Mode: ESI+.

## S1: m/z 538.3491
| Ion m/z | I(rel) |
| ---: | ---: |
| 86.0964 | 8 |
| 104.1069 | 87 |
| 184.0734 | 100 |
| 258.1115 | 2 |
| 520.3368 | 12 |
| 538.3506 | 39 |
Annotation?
[M+H]+ of LPC 18:1;O, C26H52NO8P. Estimated probability 0.91. Elutes at 875 s.
Peaks:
- 86.0964 C5H12N+
- 104.1069 C5H14NO+
- 184.0734 C5H15NO4P+
- 538.3506 C26H53NO8P+ (precursor)

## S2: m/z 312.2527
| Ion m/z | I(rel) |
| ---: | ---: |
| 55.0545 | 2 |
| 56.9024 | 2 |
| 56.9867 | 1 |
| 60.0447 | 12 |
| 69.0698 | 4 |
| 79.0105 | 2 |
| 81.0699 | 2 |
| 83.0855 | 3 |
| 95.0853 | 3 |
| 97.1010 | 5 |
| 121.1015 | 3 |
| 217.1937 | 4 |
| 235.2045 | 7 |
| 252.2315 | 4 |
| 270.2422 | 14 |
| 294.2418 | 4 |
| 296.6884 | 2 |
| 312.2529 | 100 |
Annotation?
The ion is C18H34NO3+. Estimated probability 0.99. Elutes at 876 s.
Peaks:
- 55.0545 C4H7+
- 60.0447 C2H6NO+
- 69.0698 C5H9+
- 81.0699 C6H9+
- 83.0855 C6H11+
- 95.0853 C7H11+
- 97.1010 C7H13+
- 121.1015 C9H13+ loss of C9H21NO3
- 252.2315 C16H30NO+ loss of C2H4O2
- 270.2422 C16H32NO2+ loss of C2H2O
- 294.2418 C18H32NO2+ loss of H2O
- 312.2529 C18H34NO3+ (precursor)

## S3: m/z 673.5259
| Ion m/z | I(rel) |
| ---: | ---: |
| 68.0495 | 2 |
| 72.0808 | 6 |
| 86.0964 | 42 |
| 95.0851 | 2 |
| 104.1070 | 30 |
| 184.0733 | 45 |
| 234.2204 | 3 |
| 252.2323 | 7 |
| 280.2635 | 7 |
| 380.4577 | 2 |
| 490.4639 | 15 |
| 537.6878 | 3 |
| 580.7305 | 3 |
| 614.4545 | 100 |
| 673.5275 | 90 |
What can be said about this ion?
[M+H]+ of SM 32:2;O2, C37H73N2O6P. Estimated probability 0.93. Elutes at 877 s.
Peaks:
- 72.0808 C4H10N+
- 86.0964 C5H12N+
- 104.1070 C5H14NO+
- 184.0733 C5H15NO4P+
- 252.2323 C16H30NO+
- 280.2635 C18H34NO+
- 614.4545 C34H65NO6P+ loss of C3H9N
- 673.5275 C37H74N2O6P+ (precursor)

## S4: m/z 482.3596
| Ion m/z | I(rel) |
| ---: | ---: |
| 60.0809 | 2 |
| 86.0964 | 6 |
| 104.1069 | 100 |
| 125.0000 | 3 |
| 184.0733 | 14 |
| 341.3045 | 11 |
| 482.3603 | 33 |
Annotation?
C24H52NO6P, seen as [M+H]+: LPC O-16:0. Elutes at 877 s.
Peaks:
- 60.0809 C3H10N+
- 86.0964 C5H12N+
- 104.1069 C5H14NO+
- 125.0000 C2H6O4P+
- 184.0733 C5H15NO4P+
- 482.3603 C24H53NO6P+ (precursor)

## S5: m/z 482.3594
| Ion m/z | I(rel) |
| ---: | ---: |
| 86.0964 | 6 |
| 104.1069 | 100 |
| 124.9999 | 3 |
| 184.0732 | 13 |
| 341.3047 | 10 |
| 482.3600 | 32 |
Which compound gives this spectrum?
LPC O-16:0, C24H52NO6P, [M+H]+ (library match). Elutes at 883 s.
Peaks:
- 86.0964 C5H12N+
- 104.1069 C5H14NO+
- 124.9999 C2H6O4P+
- 184.0732 C5H15NO4P+
- 482.3600 C24H53NO6P+ (precursor)

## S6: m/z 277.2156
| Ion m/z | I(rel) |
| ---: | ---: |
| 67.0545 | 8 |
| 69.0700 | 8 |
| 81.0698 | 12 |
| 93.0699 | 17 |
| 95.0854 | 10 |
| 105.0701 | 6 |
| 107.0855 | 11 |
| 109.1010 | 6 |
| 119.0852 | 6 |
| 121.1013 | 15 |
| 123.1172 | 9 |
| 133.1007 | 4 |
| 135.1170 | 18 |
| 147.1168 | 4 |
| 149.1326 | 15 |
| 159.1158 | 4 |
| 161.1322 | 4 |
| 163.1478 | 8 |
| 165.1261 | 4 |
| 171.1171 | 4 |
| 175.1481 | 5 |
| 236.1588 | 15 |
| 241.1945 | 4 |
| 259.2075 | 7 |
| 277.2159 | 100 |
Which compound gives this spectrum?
The ion is C18H29O2+. Estimated probability 1.00. Elutes at 884 s.
Peaks:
- 67.0545 C5H7+
- 69.0700 C5H9+
- 81.0698 C6H9+ loss of C12H20O2
- 93.0699 C7H9+ loss of C11H20O2
- 95.0854 C7H11+ loss of C11H18O2
- 105.0701 C8H9+ loss of C10H20O2
- 107.0855 C8H11+ loss of C10H18O2
- 109.1010 C8H13+ loss of C10H16O2
- 119.0852 C9H11+ loss of C9H18O2
- 121.1013 C9H13+ loss of C9H16O2
- 123.1172 C9H15+ loss of C9H14O2
- 133.1007 C10H13+ loss of C8H16O2
- 135.1170 C10H15+ loss of C8H14O2
- 147.1168 C11H15+ loss of C7H14O2
- 149.1326 C11H17+ loss of C7H12O2
- 159.1158 C12H15+ loss of C6H14O2
- 161.1322 C12H17+ loss of C6H12O2
- 163.1478 C12H19+ loss of C6H10O2
- 175.1481 C13H19+ loss of C5H10O2
- 241.1945 C18H25+ loss of 2 H2O
- 277.2159 C18H29O2+ (precursor)

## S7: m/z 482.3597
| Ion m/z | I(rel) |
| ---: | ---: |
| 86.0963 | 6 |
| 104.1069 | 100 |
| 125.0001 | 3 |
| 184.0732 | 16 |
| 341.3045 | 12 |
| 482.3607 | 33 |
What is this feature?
C24H52NO6P, seen as [M+H]+: LPC O-16:0. Elutes at 889 s.
Peaks:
- 86.0963 C5H12N+
- 104.1069 C5H14NO+
- 125.0001 C2H6O4P+
- 184.0732 C5H15NO4P+
- 482.3607 C24H53NO6P+ (precursor)

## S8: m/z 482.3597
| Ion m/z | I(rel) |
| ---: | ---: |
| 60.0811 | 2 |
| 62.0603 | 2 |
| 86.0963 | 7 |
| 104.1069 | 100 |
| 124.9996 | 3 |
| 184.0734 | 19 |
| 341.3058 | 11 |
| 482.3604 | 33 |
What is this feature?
Lipid LPC O-16:0 (C24H52NO6P, [M+H]+), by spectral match. Branching and the place of the chain on the backbone are not determined. Elutes at 896 s.
Peaks:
- 60.0811 C3H10N+
- 86.0963 C5H12N+
- 104.1069 C5H14NO+
- 124.9996 C2H6O4P+
- 184.0734 C5H15NO4P+
- 482.3604 C24H53NO6P+ (precursor)

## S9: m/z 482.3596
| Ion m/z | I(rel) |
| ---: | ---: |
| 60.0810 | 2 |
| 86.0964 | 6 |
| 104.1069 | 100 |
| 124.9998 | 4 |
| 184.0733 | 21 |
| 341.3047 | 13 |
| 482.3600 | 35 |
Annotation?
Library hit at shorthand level: LPC O-16:0 | C24H52NO6P | [M+H]+. Elutes at 902 s.
Peaks:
- 60.0810 C3H10N+
- 86.0964 C5H12N+
- 104.1069 C5H14NO+
- 124.9998 C2H6O4P+
- 184.0733 C5H15NO4P+
- 482.3600 C24H53NO6P+ (precursor)

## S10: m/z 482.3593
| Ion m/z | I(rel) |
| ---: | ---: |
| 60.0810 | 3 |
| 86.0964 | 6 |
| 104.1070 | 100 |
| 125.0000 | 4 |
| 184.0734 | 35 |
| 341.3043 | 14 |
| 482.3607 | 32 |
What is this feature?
LPC O-16:0, C24H52NO6P, [M+H]+ (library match). The spectrum gives chain length, not branching or attachment site. Elutes at 908 s.
Peaks:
- 60.0810 C3H10N+
- 86.0964 C5H12N+
- 104.1070 C5H14NO+
- 125.0000 C2H6O4P+
- 184.0734 C5H15NO4P+
- 482.3607 C24H53NO6P+ (precursor)

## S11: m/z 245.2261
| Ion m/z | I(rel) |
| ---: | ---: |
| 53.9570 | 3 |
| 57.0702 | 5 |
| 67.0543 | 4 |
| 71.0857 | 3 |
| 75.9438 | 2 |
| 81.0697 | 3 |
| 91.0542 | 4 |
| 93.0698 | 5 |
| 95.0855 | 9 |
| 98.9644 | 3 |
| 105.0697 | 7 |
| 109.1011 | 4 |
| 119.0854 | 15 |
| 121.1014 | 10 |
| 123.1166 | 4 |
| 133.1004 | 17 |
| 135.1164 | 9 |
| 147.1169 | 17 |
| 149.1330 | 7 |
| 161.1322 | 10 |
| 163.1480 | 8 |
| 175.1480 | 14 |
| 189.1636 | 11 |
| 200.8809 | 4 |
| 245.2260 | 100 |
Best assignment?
The ion is C18H29+. Estimated probability 1.00. Elutes at 911 s.
Possible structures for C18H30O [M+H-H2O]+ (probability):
- octadeca-7,9,12,15-tetraen-6-ol, CCC=CCC=CCC=CC=CC(O)CCCCC, p=0.44
- octadeca-3,6,10,12-tetraen-9-ol, CCC=CCC=CCC(O)C=CC=CCCCCC, p=0.06
- octadeca-4,6,9,12-tetraen-3-ol, CCCCCC=CCC=CCC=CC=CC(O)CC, p=0.04
- not listed, p=0.46
Peaks:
- 57.0702 C4H9+ loss of C14H20
- 67.0543 C5H7+ loss of C13H22
- 71.0857 C5H11+ loss of C13H18
- 81.0697 C6H9+ loss of C12H20
- 91.0542 C7H7+ loss of C11H22
- 93.0698 C7H9+ loss of C11H20
- 95.0855 C7H11+ loss of C11H18
- 105.0697 C8H9+ loss of C10H20
- 109.1011 C8H13+ loss of C10H16
- 119.0854 C9H11+ loss of C9H18
- 121.1014 C9H13+ loss of C9H16
- 123.1166 C9H15+ loss of C9H14
- 133.1004 C10H13+ loss of C8H16
- 135.1164 C10H15+ loss of C8H14
- 147.1169 C11H15+ loss of C7H14
- 149.1330 C11H17+ loss of C7H12
- 161.1322 C12H17+ loss of C6H12
- 163.1480 C12H19+ loss of C6H10
- 175.1480 C13H19+ loss of C5H10
- 189.1636 C14H21+ loss of C4H8
- 245.2260 C18H29+ (precursor)

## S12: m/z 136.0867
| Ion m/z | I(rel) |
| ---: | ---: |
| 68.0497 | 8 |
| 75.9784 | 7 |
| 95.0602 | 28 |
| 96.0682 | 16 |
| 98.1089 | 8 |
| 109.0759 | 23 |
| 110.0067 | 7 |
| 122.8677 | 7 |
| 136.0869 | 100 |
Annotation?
The ion is C7H10N3+. Estimated probability 1.00. Elutes at 912 s.
Peaks:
- 68.0497 C4H6N+ loss of C3H4N2
- 95.0602 C5H7N2+ loss of C2H3N
- 109.0759 C6H9N2+ loss of HCN
- 136.0869 C7H10N3+ (precursor)

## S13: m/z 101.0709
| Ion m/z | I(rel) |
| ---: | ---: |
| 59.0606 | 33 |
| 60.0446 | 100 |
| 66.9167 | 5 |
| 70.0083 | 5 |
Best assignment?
The ion is C4H9N2O+. Estimated probability 0.99. Elutes at 914 s.
Peaks:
- 59.0606 C2H7N2+ loss of C2H2O
- 60.0446 C2H6NO+ loss of C2H3N

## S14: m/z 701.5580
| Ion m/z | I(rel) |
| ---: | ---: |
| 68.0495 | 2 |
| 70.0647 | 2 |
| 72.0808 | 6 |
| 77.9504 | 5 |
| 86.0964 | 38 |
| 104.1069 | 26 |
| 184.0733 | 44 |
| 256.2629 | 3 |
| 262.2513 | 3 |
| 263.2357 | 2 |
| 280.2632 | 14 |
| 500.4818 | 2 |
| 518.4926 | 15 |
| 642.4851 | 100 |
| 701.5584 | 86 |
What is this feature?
[M+H]+ of SM 34:2;O2, C39H77N2O6P. Estimated probability 0.90. Elutes at 917 s.
Peaks:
- 72.0808 C4H10N+
- 86.0964 C5H12N+
- 104.1069 C5H14NO+
- 184.0733 C5H15NO4P+
- 280.2632 C18H34NO+
- 518.4926 C34H64NO2+ loss of C5H14NO4P
- 642.4851 C36H69NO6P+ loss of C3H9N
- 701.5584 C39H78N2O6P+ (precursor)

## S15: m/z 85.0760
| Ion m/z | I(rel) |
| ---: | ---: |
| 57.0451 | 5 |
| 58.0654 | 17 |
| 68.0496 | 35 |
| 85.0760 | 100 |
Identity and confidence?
The ion is C4H9N2+. Estimated probability 1.00. Elutes at 935 s.
Possible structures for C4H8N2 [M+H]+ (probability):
- 4-aminobutanenitrile, N#CCCCN, p=0.23
- 3,4-dihydro-2H-pyrrol-5-amine, NC1=NCCC1, p=0.04
- not listed, p=0.73
Peaks:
- 57.0451 C2H5N2+ loss of C2H4
- 58.0654 C3H8N+ loss of HCN
- 68.0496 C4H6N+ loss of NH3
- 85.0760 C4H9N2+ (precursor)

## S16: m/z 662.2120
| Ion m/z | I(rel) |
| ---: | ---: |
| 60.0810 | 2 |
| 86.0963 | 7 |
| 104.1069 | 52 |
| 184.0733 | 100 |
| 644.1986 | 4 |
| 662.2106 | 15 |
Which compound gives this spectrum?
Level 4: C30H28FN9O8 | [M+H]+. Elutes at 946 s.
Peaks:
- 86.0963 C5H12N+
- 104.1069 C5H14NO+
- 644.1986 C30H27FN9O7+ loss of H2O
- 662.2106 C30H29FN9O8+ (precursor)

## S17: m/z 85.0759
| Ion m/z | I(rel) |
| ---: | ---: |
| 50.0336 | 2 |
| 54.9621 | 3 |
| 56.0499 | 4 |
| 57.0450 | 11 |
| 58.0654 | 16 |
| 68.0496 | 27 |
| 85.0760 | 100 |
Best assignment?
The ion is C4H9N2+. Estimated probability 1.00. Elutes at 948 s.
Peaks:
- 56.0499 C3H6N+ loss of CH3N
- 57.0450 C2H5N2+ loss of C2H4
- 58.0654 C3H8N+ loss of HCN
- 68.0496 C4H6N+ loss of NH3
- 85.0760 C4H9N2+ (precursor)

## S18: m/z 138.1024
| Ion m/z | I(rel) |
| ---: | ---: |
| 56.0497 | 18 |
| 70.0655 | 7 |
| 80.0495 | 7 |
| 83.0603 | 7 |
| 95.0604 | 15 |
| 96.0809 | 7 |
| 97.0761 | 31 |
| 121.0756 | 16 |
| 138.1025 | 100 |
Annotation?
The ion is C7H12N3+. Estimated probability 0.98. Elutes at 952 s.
Peaks:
- 56.0497 C3H6N+ loss of C4H6N2
- 70.0655 C4H8N+ loss of C3H4N2
- 80.0495 C5H6N+ loss of C2H6N2
- 83.0603 C4H7N2+ loss of C3H5N
- 95.0604 C5H7N2+ loss of C2H5N
- 96.0809 C6H10N+ loss of CH2N2
- 97.0761 C5H9N2+ loss of C2H3N
- 121.0756 C7H9N2+ loss of NH3
- 138.1025 C7H12N3+ (precursor)

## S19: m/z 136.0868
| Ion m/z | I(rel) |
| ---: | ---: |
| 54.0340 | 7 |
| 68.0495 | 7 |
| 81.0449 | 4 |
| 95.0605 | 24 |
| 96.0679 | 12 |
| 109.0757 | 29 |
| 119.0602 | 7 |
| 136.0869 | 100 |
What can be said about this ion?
The ion is C7H10N3+. Estimated probability 1.00. Elutes at 953 s.
Peaks:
- 54.0340 C3H4N+ loss of C4H6N2
- 68.0495 C4H6N+ loss of C3H4N2
- 81.0449 C4H5N2+ loss of C3H5N
- 95.0605 C5H7N2+ loss of C2H3N
- 109.0757 C6H9N2+ loss of HCN
- 119.0602 C7H7N2+ loss of NH3
- 136.0869 C7H10N3+ (precursor)

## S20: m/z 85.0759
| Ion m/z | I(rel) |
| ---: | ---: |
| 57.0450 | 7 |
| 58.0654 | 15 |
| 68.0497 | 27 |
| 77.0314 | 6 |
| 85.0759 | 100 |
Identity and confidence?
The ion is C4H9N2+. Estimated probability 1.00. Elutes at 954 s.
Possible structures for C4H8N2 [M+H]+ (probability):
- 4-aminobutanenitrile, N#CCCCN, p=0.22
- 3,4-dihydro-2H-pyrrol-5-amine, NC1=NCCC1, p=0.04
- not listed, p=0.74
Peaks:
- 57.0450 C2H5N2+ loss of C2H4
- 58.0654 C3H8N+ loss of HCN
- 68.0497 C4H6N+ loss of NH3
- 85.0759 C4H9N2+ (precursor)

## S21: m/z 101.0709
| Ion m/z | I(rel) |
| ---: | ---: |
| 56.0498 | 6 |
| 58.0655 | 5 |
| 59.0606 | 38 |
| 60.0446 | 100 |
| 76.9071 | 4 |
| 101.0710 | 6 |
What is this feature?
The ion is C4H9N2O+. Estimated probability 1.00. Elutes at 956 s.
Peaks:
- 56.0498 C3H6N+ loss of CH3NO
- 58.0655 C3H8N+ loss of HNCO
- 59.0606 C2H7N2+ loss of C2H2O
- 60.0446 C2H6NO+ loss of C2H3N
- 101.0710 C4H9N2O+ (precursor)

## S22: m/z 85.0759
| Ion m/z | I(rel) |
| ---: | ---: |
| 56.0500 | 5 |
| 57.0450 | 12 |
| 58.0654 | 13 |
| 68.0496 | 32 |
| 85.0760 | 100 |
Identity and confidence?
The ion is C4H9N2+. Estimated probability 1.00. Elutes at 960 s.
Possible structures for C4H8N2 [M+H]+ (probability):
- 4-aminobutanenitrile, N#CCCCN, p=0.11
- 2-methylpropane-1,3-diimine, CC(C=N)C=N, p=0.04
- not listed, p=0.85
Peaks:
- 56.0500 C3H6N+ loss of CH3N
- 57.0450 C2H5N2+ loss of C2H4
- 58.0654 C3H8N+ loss of HCN
- 68.0496 C4H6N+ loss of NH3
- 85.0760 C4H9N2+ (precursor)

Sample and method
Source: Homo sapiens
Preparation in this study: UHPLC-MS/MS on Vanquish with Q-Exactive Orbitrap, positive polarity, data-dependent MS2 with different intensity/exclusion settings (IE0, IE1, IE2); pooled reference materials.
Sample: method: LC-MS/MS positive, data-dependent MS2 setting IE1; material: serum (reference material SRM 971)
Data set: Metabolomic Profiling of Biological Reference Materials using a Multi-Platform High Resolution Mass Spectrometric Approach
